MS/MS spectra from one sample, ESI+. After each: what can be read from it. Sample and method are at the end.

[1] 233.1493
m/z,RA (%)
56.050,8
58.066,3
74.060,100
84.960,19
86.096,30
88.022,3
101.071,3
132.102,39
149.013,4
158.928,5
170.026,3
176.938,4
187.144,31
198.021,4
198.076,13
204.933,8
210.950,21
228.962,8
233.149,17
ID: Ion C10H21N2O4+, likely [M+H]+ of C10H20N2O4; structure open. Confidence 0.98. RT = 0.5 min.
Possible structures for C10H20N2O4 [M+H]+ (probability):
Threonylleucine, CC(C)CC(NC(=O)C(N)C(C)O)C(=O)O, p=0.17
Thr-Ile, CCC(C)C(NC(=O)C(N)C(C)O)C(=O)O, p=0.08
other, p=0.75
Fragment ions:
56.050 = C3H6N+
74.060 = C3H8NO+
86.096 = C5H12N+
132.102 = C6H14NO2+
187.144 = C9H19N2O2+ loss of CH2O2
233.149 = precursor

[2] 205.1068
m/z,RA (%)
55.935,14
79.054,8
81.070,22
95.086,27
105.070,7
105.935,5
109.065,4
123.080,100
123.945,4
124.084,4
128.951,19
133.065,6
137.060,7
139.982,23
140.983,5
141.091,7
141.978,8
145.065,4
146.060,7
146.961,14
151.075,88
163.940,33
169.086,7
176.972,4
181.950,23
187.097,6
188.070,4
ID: Ion C9H17O5+, likely [M+H]+ of C9H16O5; structure open. Confidence 0.99. RT = 2.1 min.
Possible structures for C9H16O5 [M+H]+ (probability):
4-hydroxynonanedioic acid, O=C(O)CCCCC(O)CCC(=O)O, p=0.07
3-hydroxynonanedioic acid, O=C(O)CCCCCC(O)CC(=O)O (in silico), p=0.04
other, p=0.89
Fragment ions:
79.054 = C6H7+
81.070 = C6H9+
95.086 = C7H11+
105.070 = C8H9+
109.065 = C7H9O+ loss of C2H8O4
123.080 = C8H11O+ loss of CH6O4
133.065 = C9H9O+ loss of H8O4
137.060 = C8H9O2+ loss of CH8O3
141.091 = C8H13O2+ loss of CH2O2 + H2O
151.075 = C9H11O2+ loss of 3 H2O
169.086 = C9H13O3+ loss of 2 H2O
187.097 = C9H15O4+ loss of H2O

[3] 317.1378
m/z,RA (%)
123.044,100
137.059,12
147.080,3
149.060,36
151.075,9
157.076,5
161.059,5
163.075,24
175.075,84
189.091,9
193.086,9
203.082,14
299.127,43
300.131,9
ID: The ion is C18H21O5+. Confidence 1.00. RT = 2.5 min.
Fragment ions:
123.044 = C7H7O2+
137.059 = C8H9O2+
149.060 = C9H9O2+
151.075 = C9H11O2+
161.059 = C10H9O2+
163.075 = C10H11O2+
175.075 = C11H11O2+
189.091 = C12H13O2+
193.086 = C11H13O3+
299.127 = C18H19O4+ loss of H2O

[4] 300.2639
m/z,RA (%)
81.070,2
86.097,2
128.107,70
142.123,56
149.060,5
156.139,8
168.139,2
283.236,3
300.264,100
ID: The ion is C16H34N3O2+. Confidence 0.92. RT = 2.6 min.
Fragment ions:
128.107 = C7H14NO+
142.123 = C8H16NO+
149.060 = C9H9O2+
156.139 = C9H18NO+
300.264 = precursor

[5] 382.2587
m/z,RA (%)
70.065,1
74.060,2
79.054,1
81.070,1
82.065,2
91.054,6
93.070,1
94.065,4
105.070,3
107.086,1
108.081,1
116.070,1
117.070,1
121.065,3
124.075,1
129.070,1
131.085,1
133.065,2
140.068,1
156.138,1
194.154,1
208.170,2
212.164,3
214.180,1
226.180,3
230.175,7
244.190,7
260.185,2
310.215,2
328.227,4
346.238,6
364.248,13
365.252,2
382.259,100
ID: Ion C21H36NO5+, likely [M+H]+ of C21H35NO5; structure open. Confidence 0.98. RT = 2.7 min.
Fragment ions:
70.065 = C4H8N+
74.060 = C3H8NO+
79.054 = C6H7+
81.070 = C6H9+
82.065 = C5H8N+
91.054 = C7H7+
93.070 = C7H9+
94.065 = C6H8N+
105.070 = C8H9+
107.086 = C8H11+
108.081 = C7H10N+
116.070 = C5H10NO2+
117.070 = C9H9+
121.065 = C8H9O+
124.075 = C7H10NO+
129.070 = C10H9+
131.085 = C10H11+
133.065 = C9H9O+
156.138 = C9H18NO+
194.154 = C12H20NO+
208.170 = C13H22NO+
212.164 = C12H22NO2+
214.180 = C12H24NO2+
226.180 = C13H24NO2+
230.175 = C12H24NO3+
244.190 = C13H26NO3+
260.185 = C13H26NO4+
310.215 = C18H30O4+•
328.227 = C21H30NO2+ loss of 3 H2O
346.238 = C21H32NO3+ loss of 2 H2O
364.248 = C21H34NO4+ loss of H2O
382.259 = precursor

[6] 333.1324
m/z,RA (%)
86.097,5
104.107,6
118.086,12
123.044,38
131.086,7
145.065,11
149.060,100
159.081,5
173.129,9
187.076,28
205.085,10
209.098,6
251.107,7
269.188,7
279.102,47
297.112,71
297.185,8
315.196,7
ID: The ion is C18H21O6+. Confidence 1.00. RT = 2.7 min.
Fragment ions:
123.044 = C7H7O2+
131.086 = C10H11+
145.065 = C10H9O+
149.060 = C9H9O2+
159.081 = C11H11O+
187.076 = C12H11O2+
205.085 = C12H13O3+
251.107 = C17H15O2+ loss of CH6O4
279.102 = C18H15O3+ loss of 3 H2O
297.112 = C18H17O4+ loss of 2 H2O

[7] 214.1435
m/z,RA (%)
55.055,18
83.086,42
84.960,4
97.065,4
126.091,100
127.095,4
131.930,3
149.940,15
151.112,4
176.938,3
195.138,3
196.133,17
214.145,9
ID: The ion is C11H20NO3+. Confidence 1.00. RT = 2.8 min.
Fragment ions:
55.055 = C4H7+
83.086 = C6H11+
126.091 = C7H12NO+ loss of C4H8O2
151.112 = C10H15O+ loss of CH5NO2
196.133 = C11H18NO2+ loss of H2O
214.145 = precursor

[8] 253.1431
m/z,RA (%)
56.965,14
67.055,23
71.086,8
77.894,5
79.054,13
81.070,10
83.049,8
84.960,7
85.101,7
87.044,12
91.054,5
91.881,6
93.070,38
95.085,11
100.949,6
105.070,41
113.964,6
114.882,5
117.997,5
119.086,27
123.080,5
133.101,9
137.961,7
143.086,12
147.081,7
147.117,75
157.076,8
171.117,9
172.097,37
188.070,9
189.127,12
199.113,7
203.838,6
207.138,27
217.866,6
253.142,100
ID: Ion C14H21O4+, likely [M+H]+ of C14H20O4; structure open. Confidence 0.93. RT = 2.8 min.
Possible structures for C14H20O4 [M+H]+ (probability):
2-[3-(carboxymethyl)-1-adamantyl]acetic acid, O=C(O)CC12CC3CC(C1)CC(CC(=O)O)(C3)C2, p=0.18
O=C(O)CC1CC2CC1C1C(CC(=O)O)CCC21, p=0.05
2-[1-(carboxymethyl)-2-adamantyl]acetic acid, O=C(O)CC1C2CC3CC(C2)CC1(CC(=O)O)C3, p=0.04
other, p=0.73
Fragment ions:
67.055 = C5H7+
71.086 = C5H11+
79.054 = C6H7+
81.070 = C6H9+
83.049 = C5H7O+
85.101 = C6H13+
87.044 = C4H7O2+
91.054 = C7H7+
93.070 = C7H9+
95.085 = C7H11+
105.070 = C8H9+
119.086 = C9H11+
123.080 = C8H11O+
133.101 = C10H13+
143.086 = C11H11+
147.081 = C10H11O+
147.117 = C11H15+
171.117 = C13H15+ loss of CH6O4
189.127 = C13H17O+ loss of CH2O2 + H2O
207.138 = C13H19O2+ loss of CH2O2
253.142 = precursor

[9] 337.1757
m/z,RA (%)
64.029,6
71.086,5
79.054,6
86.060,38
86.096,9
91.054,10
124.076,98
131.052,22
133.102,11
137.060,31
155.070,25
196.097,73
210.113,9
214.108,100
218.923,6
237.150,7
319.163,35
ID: Ion formula probably C17H25N2O5+. Confidence 0.53. RT = 2.8 min.
Fragment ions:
71.086 = C5H11+
79.054 = C6H7+
86.060 = C4H8NO+
86.096 = C5H12N+
91.054 = C7H7+
124.076 = C7H10NO+
133.102 = C10H13+
137.060 = C8H9O2+
155.070 = C8H11O3+
196.097 = C10H14NO3+
210.113 = C11H16NO3+
214.108 = C10H16NO4+

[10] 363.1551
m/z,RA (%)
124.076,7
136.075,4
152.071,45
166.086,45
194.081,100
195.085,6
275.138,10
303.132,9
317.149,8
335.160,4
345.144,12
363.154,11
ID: Ion formula probably C18H23N2O6+. Confidence 0.50. RT = 2.9 min.
Fragment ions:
124.076 = C7H10NO+
136.075 = C8H10NO+
152.071 = C8H10NO2+
166.086 = C9H12NO2+
194.081 = C10H12NO3+
275.138 = C15H19N2O3+ loss of C3H4O3
317.149 = C17H21N2O4+ loss of CH2O2
345.144 = C18H21N2O5+ loss of H2O
363.154 = precursor

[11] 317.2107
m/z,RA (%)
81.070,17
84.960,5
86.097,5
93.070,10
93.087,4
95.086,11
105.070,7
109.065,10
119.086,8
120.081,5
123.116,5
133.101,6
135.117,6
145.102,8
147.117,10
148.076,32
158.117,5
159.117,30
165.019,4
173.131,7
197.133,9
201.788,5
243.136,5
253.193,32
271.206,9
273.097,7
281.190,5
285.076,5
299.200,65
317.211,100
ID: The ion is C20H29O3+. Confidence 1.00. RT = 2.9 min.
Fragment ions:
81.070 = C6H9+
93.070 = C7H9+
95.086 = C7H11+
105.070 = C8H9+
109.065 = C7H9O+
119.086 = C9H11+
123.116 = C9H15+
133.101 = C10H13+
135.117 = C10H15+
145.102 = C11H13+
147.117 = C11H15+
159.117 = C12H15+
173.131 = C13H17+
197.133 = C15H17+
271.206 = C19H27O+ loss of CH2O2
281.190 = C20H25O+ loss of 2 H2O
299.200 = C20H27O2+ loss of H2O
317.211 = precursor

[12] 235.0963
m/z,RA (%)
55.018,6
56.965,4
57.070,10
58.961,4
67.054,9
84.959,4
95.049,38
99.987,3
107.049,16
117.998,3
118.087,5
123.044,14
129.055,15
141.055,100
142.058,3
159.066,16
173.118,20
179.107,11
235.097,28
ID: Ion C13H15O4+, likely [M+H]+ of C13H14O4; structure open. Confidence 0.95. RT = 3.0 min.
Fragment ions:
55.018 = C3H3O+
57.070 = C4H9+
67.054 = C5H7+
95.049 = C6H7O+
107.049 = C7H7O+
123.044 = C7H7O2+
129.055 = C6H9O3+
141.055 = C7H9O3+ loss of C6H6O
159.066 = C7H11O4+ loss of C6H4
179.107 = C11H15O2+ loss of C2O2
235.097 = precursor

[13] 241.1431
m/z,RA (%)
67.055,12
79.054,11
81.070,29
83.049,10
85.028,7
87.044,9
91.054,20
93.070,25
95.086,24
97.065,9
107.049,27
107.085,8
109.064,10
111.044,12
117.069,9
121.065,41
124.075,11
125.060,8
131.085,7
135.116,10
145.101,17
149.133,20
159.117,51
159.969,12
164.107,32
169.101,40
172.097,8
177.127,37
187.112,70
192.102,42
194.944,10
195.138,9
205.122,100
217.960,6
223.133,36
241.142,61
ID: Ion C13H21O4+, likely [M+H]+ of C13H20O4; structure open. Confidence 0.78. RT = 3.0 min.
Fragment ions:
67.055 = C5H7+
79.054 = C6H7+
81.070 = C6H9+
83.049 = C5H7O+
85.028 = C4H5O2+
87.044 = C4H7O2+
91.054 = C7H7+
93.070 = C7H9+
95.086 = C7H11+
97.065 = C6H9O+
107.049 = C7H7O+
107.085 = C8H11+
109.064 = C7H9O+
111.044 = C6H7O2+
117.069 = C9H9+
121.065 = C8H9O+
125.060 = C7H9O2+
131.085 = C10H11+
135.116 = C10H15+
145.101 = C11H13+ loss of C2H8O4
149.133 = C11H17+ loss of C2H4O4
159.117 = C12H15+ loss of CH6O4
169.101 = C13H13+ loss of H8O4
177.127 = C12H17O+ loss of CH2O2 + H2O
187.112 = C13H15O+ loss of 3 H2O
195.138 = C12H19O2+ loss of CH2O2
205.122 = C13H17O2+ loss of 2 H2O
223.133 = C13H19O3+ loss of H2O
241.142 = precursor

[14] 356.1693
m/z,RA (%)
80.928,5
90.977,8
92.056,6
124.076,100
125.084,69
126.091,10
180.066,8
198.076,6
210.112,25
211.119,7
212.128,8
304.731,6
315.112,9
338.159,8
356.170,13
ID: The ion is C17H26NO7+. Confidence 0.97. RT = 3.0 min.
Fragment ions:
124.076 = C7H10NO+
126.091 = C7H12NO+
180.066 = C9H10NO3+
198.076 = C9H12NO4+
210.112 = C11H16NO3+
212.128 = C11H18NO3+
338.159 = C17H24NO6+ loss of H2O
356.170 = precursor

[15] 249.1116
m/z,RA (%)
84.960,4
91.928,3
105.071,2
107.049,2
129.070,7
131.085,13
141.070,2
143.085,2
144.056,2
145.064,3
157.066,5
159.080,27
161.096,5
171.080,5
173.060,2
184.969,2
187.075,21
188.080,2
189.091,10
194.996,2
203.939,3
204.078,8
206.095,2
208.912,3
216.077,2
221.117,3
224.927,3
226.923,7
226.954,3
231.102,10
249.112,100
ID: The ion is C14H17O4+. Confidence 1.00. RT = 3.0 min.
Fragment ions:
105.071 = C8H9+
107.049 = C7H7O+
129.070 = C10H9+
131.085 = C10H11+
141.070 = C11H9+
143.085 = C11H11+
145.064 = C10H9O+
157.066 = C11H9O+ loss of C3H8O3
159.080 = C11H11O+ loss of C3H6O3
161.096 = C11H13O+ loss of C3H4O3
171.080 = C12H11O+ loss of C2H6O3
173.060 = C11H9O2+ loss of C3H8O2
187.075 = C12H11O2+ loss of C2H6O2
189.091 = C12H13O2+ loss of C2H4O2
204.078 = C12H12O3+•
221.117 = C13H17O3+ loss of CO
231.102 = C14H15O3+ loss of H2O
249.112 = precursor

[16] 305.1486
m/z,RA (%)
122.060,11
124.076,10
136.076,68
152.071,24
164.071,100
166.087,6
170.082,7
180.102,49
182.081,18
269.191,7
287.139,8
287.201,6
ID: The ion is C16H21N2O4+. Class: Pyridines and derivatives. Confidence 1.00. RT = 3.1 min.
Fragment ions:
122.060 = C7H8NO+
124.076 = C7H10NO+
136.076 = C8H10NO+
152.071 = C8H10NO2+
164.071 = C9H10NO2+
166.087 = C9H12NO2+
170.082 = C8H12NO3+
180.102 = C10H14NO2+
182.081 = C9H12NO3+
287.139 = C16H19N2O3+ loss of H2O

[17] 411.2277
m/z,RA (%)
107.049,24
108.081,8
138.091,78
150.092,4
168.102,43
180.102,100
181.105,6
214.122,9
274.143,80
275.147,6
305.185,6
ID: Ion C24H31N2O4+, likely [M+H]+ of C24H30N2O4; structure open. Confidence 0.88. RT = 3.1 min.
Fragment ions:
107.049 = C7H7O+
108.081 = C7H10N+
138.091 = C8H12NO+
168.102 = C9H14NO2+
180.102 = C10H14NO2+
214.122 = C14H16NO+
274.143 = C16H20NO3+
305.185 = C17H25N2O3+

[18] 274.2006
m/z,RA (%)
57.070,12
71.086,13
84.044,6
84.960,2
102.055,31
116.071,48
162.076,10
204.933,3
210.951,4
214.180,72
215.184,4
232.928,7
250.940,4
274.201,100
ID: Ion C14H28NO4+, likely [M+H]+ of C14H27NO4; structure open. Class: Carboxylic acids and derivatives. Confidence 0.88. RT = 3.2 min.
Fragment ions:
57.070 = C4H9+
71.086 = C5H11+
84.044 = C4H6NO+
102.055 = C4H8NO2+
116.071 = C5H10NO2+
162.076 = C6H12NO4+
214.180 = C12H24NO2+ loss of C2H4O2
274.201 = precursor

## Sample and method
Sample origin: Mus musculus
Acquired on: Q Exactive
Preparation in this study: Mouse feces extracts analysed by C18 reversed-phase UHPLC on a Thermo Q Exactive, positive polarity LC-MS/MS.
Genotype: Fpr1 knockout
Material: feces
Medium: high-fat diet
Study: SEED - Fpr1
